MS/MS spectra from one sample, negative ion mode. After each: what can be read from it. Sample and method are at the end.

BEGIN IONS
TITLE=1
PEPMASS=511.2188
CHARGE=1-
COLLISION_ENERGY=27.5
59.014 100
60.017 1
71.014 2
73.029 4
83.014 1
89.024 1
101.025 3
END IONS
Ion formula C25H35O11-; adduct and structure open. (p = 0.96).
Peak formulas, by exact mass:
  m/z 73.029 C3H5O2-
  m/z 59.014 C2H3O2-

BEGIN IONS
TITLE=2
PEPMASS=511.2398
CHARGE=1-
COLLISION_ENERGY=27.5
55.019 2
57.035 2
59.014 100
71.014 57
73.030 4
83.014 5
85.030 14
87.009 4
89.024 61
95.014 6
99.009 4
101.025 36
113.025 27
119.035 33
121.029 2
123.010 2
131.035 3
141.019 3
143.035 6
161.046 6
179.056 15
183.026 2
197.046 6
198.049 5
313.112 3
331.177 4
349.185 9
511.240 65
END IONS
Ion formula C22H39O13-; adduct and structure open. (p = 1.00).
Peak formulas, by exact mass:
  m/z 511.240 C22H39O13- (precursor)
  m/z 331.177 C16H27O7-
  m/z 197.046 C9H9O5-
  m/z 179.056 C6H11O6-
  m/z 161.046 C6H9O5-
  m/z 143.035 C6H7O4-
  m/z 119.035 C4H7O4-
  m/z 113.025 C5H5O3-
  m/z 101.025 C4H5O3-
  m/z 99.009 C4H3O3-
  m/z 95.014 C5H3O2-
  m/z 89.024 C3H5O3-
  m/z 85.030 C4H5O2-
  m/z 83.014 C4H3O2-
  m/z 73.030 C3H5O2-
  m/z 71.014 C3H3O2-
  m/z 59.014 C2H3O2-

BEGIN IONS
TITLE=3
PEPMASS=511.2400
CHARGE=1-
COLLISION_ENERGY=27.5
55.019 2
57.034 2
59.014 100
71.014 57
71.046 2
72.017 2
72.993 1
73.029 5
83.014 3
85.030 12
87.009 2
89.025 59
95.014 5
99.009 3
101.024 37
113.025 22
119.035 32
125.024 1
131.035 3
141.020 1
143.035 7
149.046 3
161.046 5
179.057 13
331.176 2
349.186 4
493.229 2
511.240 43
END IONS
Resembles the [M+HCOO]- spectrum of a known compound (CC12CCC(C(OC3OC(COC4OCC(O)(CO)C4O)C(O)C(O)C3O)C1)C(C)(C)O2, m/z 509.2240); the precursor differs by +H2. 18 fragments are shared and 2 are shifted. Likely C21H38O11, observed as [M+HCOO]-. The scaffold is a hypothesis.
Peak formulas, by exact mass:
  m/z 511.240 C22H39O13- (precursor)
  m/z 331.176 C16H27O7-
  m/z 161.046 C6H9O5-
  m/z 143.035 C6H7O4-
  m/z 131.035 C5H7O4-
  m/z 125.024 C6H5O3-
  m/z 119.035 C4H7O4-
  m/z 113.025 C5H5O3-
  m/z 101.024 C4H5O3-
  m/z 99.009 C4H3O3-
  m/z 95.014 C5H3O2-
  m/z 89.025 C3H5O3-
  m/z 87.009 C3H3O3-
  m/z 85.030 C4H5O2-
  m/z 83.014 C4H3O2-
  m/z 73.029 C3H5O2-
  m/z 72.993 C2HO3-
  m/z 71.014 C3H3O2-
  m/z 59.014 C2H3O2-
  m/z 57.034 C3H5O-
  m/z 55.019 C3H3O-

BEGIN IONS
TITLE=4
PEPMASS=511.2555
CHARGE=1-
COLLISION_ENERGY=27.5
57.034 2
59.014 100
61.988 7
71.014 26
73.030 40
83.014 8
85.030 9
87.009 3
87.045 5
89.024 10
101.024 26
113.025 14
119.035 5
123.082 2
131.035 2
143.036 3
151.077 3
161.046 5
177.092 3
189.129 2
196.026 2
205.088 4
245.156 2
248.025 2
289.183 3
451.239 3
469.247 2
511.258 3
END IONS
Level 4: C26H39O10-.
Peak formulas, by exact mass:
  m/z 511.258 C26H39O10- (precursor)
  m/z 161.046 C6H9O5-
  m/z 119.035 C4H7O4-
  m/z 113.025 C5H5O3-
  m/z 101.024 C4H5O3-
  m/z 89.024 C3H5O3-
  m/z 87.045 C4H7O2-
  m/z 85.030 C4H5O2-
  m/z 83.014 C4H3O2-
  m/z 73.030 C3H5O2-
  m/z 71.014 C3H3O2-
  m/z 59.014 C2H3O2-

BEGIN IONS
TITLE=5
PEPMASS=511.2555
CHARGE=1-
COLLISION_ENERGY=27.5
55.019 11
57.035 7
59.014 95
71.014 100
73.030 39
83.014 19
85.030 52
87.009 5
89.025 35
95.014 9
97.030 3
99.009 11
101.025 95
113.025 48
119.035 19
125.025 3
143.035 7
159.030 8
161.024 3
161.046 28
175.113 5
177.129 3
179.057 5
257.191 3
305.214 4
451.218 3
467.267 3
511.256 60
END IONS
Likely formula C26H40O10 ([M-H]-, ion C26H39O10-). (p = 0.99).
Peak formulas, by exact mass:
  m/z 511.256 C26H39O10- (precursor)
  m/z 179.057 C6H11O6-
  m/z 175.113 C12H15O-
  m/z 161.046 C6H9O5-
  m/z 159.030 C6H7O5-
  m/z 143.035 C6H7O4-
  m/z 119.035 C4H7O4-
  m/z 113.025 C5H5O3-
  m/z 101.025 C4H5O3-
  m/z 99.009 C4H3O3-
  m/z 95.014 C5H3O2-
  m/z 89.025 C3H5O3-
  m/z 87.009 C3H3O3-
  m/z 85.030 C4H5O2-
  m/z 83.014 C4H3O2-
  m/z 73.030 C3H5O2-
  m/z 71.014 C3H3O2-
  m/z 59.014 C2H3O2-
  m/z 57.035 C3H5O-
  m/z 55.019 C3H3O-

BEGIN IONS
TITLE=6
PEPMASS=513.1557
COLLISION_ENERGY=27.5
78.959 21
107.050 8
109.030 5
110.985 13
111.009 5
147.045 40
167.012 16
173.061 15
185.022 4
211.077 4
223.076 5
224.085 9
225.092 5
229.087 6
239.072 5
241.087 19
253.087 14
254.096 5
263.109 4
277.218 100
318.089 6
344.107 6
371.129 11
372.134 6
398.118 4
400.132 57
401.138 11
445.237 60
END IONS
No annotation.

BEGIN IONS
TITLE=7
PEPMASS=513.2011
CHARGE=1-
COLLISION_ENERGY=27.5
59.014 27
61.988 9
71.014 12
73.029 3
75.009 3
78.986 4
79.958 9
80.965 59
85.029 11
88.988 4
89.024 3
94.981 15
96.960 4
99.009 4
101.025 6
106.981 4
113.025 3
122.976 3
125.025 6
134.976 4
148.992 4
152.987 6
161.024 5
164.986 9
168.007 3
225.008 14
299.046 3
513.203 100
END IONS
Ion formula C21H37O12S-; adduct and structure open. Likely class: Glycerolipids. (p = 0.98).
Peak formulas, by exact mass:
  m/z 513.203 C21H37O12S- (precursor)
  m/z 299.046 C9H15O9S-
  m/z 225.008 C6H9O7S-
  m/z 164.986 C4H5O5S-
  m/z 161.024 C9H5O3-
  m/z 152.987 C3H5O5S-
  m/z 148.992 C4H5O4S-
  m/z 134.976 C3H3O4S-
  m/z 125.025 C6H5O3-
  m/z 122.976 C2H3O4S-
  m/z 113.025 C5H5O3-
  m/z 106.981 C2H3O3S-
  m/z 101.025 C4H5O3-
  m/z 99.009 C4H3O3-
  m/z 96.960 HO4S-
  m/z 94.981 CH3O3S-
  m/z 89.024 C3H5O3-
  m/z 88.988 C2HO4-
  m/z 85.029 C4H5O2-
  m/z 80.965 HO3S-
  m/z 78.986 CH3O2S-
  m/z 75.009 C2H3O3-
  m/z 73.029 C3H5O2-
  m/z 71.014 C3H3O2-
  m/z 59.014 C2H3O2-

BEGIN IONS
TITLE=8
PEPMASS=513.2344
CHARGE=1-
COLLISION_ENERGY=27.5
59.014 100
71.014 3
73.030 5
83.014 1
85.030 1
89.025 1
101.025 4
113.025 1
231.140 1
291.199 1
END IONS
Tentative composition C25H37O11-. (p = 0.68).
Peak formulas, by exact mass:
  m/z 73.030 C3H5O2-
  m/z 59.014 C2H3O2-

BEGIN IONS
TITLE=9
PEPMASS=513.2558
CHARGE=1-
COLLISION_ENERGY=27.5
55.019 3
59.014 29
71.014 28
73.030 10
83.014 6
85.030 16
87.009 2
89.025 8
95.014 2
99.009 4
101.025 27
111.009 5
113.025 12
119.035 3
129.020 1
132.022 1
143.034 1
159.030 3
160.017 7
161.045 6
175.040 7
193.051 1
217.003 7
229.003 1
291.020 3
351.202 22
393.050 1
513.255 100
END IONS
Ion formula C22H41O13-; adduct and structure open. Likely class: Fatty Acyls. (p = 0.99).
Peak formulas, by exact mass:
  m/z 513.255 C22H41O13- (precursor)
  m/z 351.202 C16H31O8-
  m/z 193.051 C10H9O4-
  m/z 175.040 C10H7O3-
  m/z 161.045 C6H9O5-
  m/z 159.030 C6H7O5-
  m/z 143.034 C6H7O4-
  m/z 129.020 C5H5O4-
  m/z 119.035 C4H7O4-
  m/z 113.025 C5H5O3-
  m/z 111.009 C5H3O3-
  m/z 101.025 C4H5O3-
  m/z 99.009 C4H3O3-
  m/z 95.014 C5H3O2-
  m/z 89.025 C3H5O3-
  m/z 87.009 C3H3O3-
  m/z 85.030 C4H5O2-
  m/z 83.014 C4H3O2-
  m/z 73.030 C3H5O2-
  m/z 71.014 C3H3O2-
  m/z 59.014 C2H3O2-
  m/z 55.019 C3H3O-

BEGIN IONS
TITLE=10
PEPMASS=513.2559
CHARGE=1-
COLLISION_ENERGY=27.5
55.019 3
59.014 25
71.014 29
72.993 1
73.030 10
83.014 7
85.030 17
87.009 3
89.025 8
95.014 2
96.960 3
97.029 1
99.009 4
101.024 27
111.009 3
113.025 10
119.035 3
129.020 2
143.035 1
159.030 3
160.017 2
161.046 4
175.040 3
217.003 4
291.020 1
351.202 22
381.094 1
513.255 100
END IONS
Likely formula C22H42O13 ([M-H]-, ion C22H41O13-). Likely class: Fatty Acyls. (p = 0.99).
Peak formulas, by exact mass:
  m/z 513.255 C22H41O13- (precursor)
  m/z 351.202 C16H31O8-
  m/z 175.040 C10H7O3-
  m/z 161.046 C6H9O5-
  m/z 159.030 C6H7O5-
  m/z 143.035 C6H7O4-
  m/z 129.020 C5H5O4-
  m/z 119.035 C4H7O4-
  m/z 113.025 C5H5O3-
  m/z 111.009 C5H3O3-
  m/z 101.024 C4H5O3-
  m/z 99.009 C4H3O3-
  m/z 97.029 C5H5O2-
  m/z 95.014 C5H3O2-
  m/z 89.025 C3H5O3-
  m/z 87.009 C3H3O3-
  m/z 85.030 C4H5O2-
  m/z 83.014 C4H3O2-
  m/z 73.030 C3H5O2-
  m/z 72.993 C2HO3-
  m/z 71.014 C3H3O2-
  m/z 59.014 C2H3O2-
  m/z 55.019 C3H3O-

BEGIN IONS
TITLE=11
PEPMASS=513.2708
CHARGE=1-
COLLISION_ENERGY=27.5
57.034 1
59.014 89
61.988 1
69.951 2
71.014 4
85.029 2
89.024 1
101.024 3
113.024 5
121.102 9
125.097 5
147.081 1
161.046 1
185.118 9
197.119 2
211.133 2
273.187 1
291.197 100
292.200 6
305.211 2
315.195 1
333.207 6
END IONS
Ion formula C26H41O10-; adduct and structure open. (p = 0.99).
Peak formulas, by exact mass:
  m/z 333.207 C20H29O4-
  m/z 291.197 C18H27O3-
  m/z 185.118 C10H17O3-
  m/z 125.097 C8H13O-
  m/z 121.102 C9H13-
  m/z 113.024 C5H5O3-
  m/z 71.014 C3H3O2-
  m/z 59.014 C2H3O2-

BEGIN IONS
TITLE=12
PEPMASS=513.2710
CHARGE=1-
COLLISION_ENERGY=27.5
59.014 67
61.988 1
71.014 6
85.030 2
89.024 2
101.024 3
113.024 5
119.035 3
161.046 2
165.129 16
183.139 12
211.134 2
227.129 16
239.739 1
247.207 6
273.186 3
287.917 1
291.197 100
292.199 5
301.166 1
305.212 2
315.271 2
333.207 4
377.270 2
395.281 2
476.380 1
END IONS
Ion formula C26H41O10-; adduct and structure open. (p = 0.99).
Peak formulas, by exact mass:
  m/z 291.197 C18H27O3-
  m/z 247.207 C17H27O-
  m/z 227.129 C12H19O4-
  m/z 183.139 C11H19O2-
  m/z 165.129 C11H17O-
  m/z 113.024 C5H5O3-
  m/z 71.014 C3H3O2-
  m/z 59.014 C2H3O2-

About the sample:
Source given for the study: Leonurus japonicus
MS platform: Q Exactive
Study: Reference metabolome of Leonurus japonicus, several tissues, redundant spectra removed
